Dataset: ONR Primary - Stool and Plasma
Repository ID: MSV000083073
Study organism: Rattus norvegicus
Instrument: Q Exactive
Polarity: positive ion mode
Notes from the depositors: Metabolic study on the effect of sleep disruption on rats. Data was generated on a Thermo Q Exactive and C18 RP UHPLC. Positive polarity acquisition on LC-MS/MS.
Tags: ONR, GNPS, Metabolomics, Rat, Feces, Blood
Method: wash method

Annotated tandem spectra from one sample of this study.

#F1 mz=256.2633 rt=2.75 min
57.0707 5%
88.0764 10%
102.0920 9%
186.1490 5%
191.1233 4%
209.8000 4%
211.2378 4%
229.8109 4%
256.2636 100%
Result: Ion C16H34NO+, likely [M+H]+ of C16H33NO; structure open.
Chance of each structure for C16H33NO [M+H]+: 4-Dodecylmorpholine, CCCCCCCCCCCCN1CCOCC1, p=49%; Palmitamide, CCCCCCCCCCCCCCCC(N)=O, p=10%; none of these, p=41%
Annotated peaks: 256.2636 = C16H34NO+ precursor; 102.0920 = C5H12NO+; 88.0764 = C4H10NO+; 57.0707 = C4H9+

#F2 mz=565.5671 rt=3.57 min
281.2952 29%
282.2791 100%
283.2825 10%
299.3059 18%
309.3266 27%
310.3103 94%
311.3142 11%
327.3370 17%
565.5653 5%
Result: Ion C36H73N2O2+, likely [M+H]+ of C36H72N2O2; structure open. Class: Fatty Acyls.
Chance of each structure for C36H72N2O2 [M+H]+: N-[2-(hexadecanoylamino)ethyl]octadecanamide, CCCCCCCCCCCCCCCCCC(=O)NCCNC(=O)CCCCCCCCCCCCCCC, p=58%; none of these, p=42%
Annotated peaks: 565.5653 = C36H73N2O2+ precursor; 327.3370 = C20H43N2O+; 310.3103 = C20H40NO+; 309.3266 = C20H41N2+; 299.3059 = C18H39N2O+; 282.2791 = C18H36NO+; 281.2952 = C18H37N2+

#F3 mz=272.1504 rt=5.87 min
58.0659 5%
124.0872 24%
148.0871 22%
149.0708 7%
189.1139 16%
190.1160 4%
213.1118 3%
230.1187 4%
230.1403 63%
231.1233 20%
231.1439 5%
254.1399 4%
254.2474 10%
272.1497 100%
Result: Ion formula C14H18N5O+; adduct and structure open. Another ion of the same compound would help confirm this.
Annotated peaks: 272.1497 = C14H18N5O+ precursor; 254.1399 = C14H16N5+ loss of H2O; 230.1403 = C12H16N5+ loss of C2H2O; 189.1139 = C10H13N4+ loss of C4H5NO; 149.0708 = C8H9N2O+; 148.0871 = C8H10N3+; 124.0872 = C6H10N3+; 58.0659 = C3H8N+

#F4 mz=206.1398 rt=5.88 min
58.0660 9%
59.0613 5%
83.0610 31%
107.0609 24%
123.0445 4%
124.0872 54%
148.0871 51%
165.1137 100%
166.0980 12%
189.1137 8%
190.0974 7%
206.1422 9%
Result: Ion formula C10H16N5+; adduct and structure open.
Annotated peaks: 206.1422 = C10H16N5+ precursor; 189.1137 = C10H13N4+ loss of NH3; 165.1137 = C8H13N4+ loss of C2H3N; 148.0871 = C8H10N3+ loss of C2H6N2; 124.0872 = C6H10N3+ loss of C4H6N2; 107.0609 = C6H7N2+ loss of C4H9N3; 83.0610 = C4H7N2+; 59.0613 = C2H7N2+; 58.0660 = C3H8N+

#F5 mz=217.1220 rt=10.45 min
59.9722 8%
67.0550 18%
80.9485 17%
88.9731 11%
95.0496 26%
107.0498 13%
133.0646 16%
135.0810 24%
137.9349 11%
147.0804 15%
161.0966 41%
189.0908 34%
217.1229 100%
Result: Ion formula C14H17O2+; adduct and structure open.
Annotated peaks: 217.1229 = C14H17O2+ precursor; 189.0908 = C12H13O2+ loss of C2H4; 161.0966 = C11H13O+ loss of C3H4O; 147.0804 = C10H11O+ loss of C4H6O; 135.0810 = C9H11O+ loss of C5H6O; 133.0646 = C9H9O+ loss of C5H8O; 107.0498 = C7H7O+; 95.0496 = C6H7O+; 67.0550 = C5H7+

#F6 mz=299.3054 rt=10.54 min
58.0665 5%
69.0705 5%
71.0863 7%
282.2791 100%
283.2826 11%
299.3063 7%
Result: Ion C18H39N2O+, likely [M+H]+ of C18H38N2O; structure open.
Chance of each structure for C18H38N2O [M+H]+: N-(2-aminoethyl)hexadecanamide, CCCCCCCCCCCCCCCC(=O)NCCN, p=30%; none of these, p=70%
Annotated peaks: 299.3063 = C18H39N2O+ precursor; 282.2791 = C18H36NO+ loss of NH3; 71.0863 = C5H11+; 69.0705 = C5H9+

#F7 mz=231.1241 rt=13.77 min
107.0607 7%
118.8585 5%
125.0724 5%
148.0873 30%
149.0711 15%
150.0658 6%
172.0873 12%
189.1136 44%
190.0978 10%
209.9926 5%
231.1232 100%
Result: Ion C12H15N4O+, likely [M+H]+ of C12H14N4O; structure open.
Annotated peaks: 231.1232 = C12H15N4O+ precursor; 190.0978 = C10H12N3O+ loss of C2H3N; 189.1136 = C10H13N4+ loss of C2H2O; 172.0873 = C10H10N3+ loss of C2H5NO; 150.0658 = C7H8N3O+ loss of C5H7N; 149.0711 = C8H9N2O+ loss of C4H6N2; 148.0873 = C8H10N3+ loss of C4H5NO; 107.0607 = C6H7N2+

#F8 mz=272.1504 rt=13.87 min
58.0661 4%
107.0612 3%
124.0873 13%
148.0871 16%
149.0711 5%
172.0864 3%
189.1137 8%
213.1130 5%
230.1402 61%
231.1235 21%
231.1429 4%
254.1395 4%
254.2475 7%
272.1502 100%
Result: Ion formula C14H18N5O+; adduct and structure open. Another ion of the same compound would help confirm this.
Annotated peaks: 272.1502 = C14H18N5O+ precursor; 254.1395 = C14H16N5+ loss of H2O; 231.1235 = C12H15N4O+ loss of C2H3N; 230.1402 = C12H16N5+ loss of C2H2O; 213.1130 = C12H13N4+ loss of C2H5NO; 189.1137 = C10H13N4+ loss of C4H5NO; 172.0864 = C10H10N3+; 149.0711 = C8H9N2O+; 148.0871 = C8H10N3+; 124.0873 = C6H10N3+; 107.0612 = C6H7N2+; 58.0661 = C3H8N+
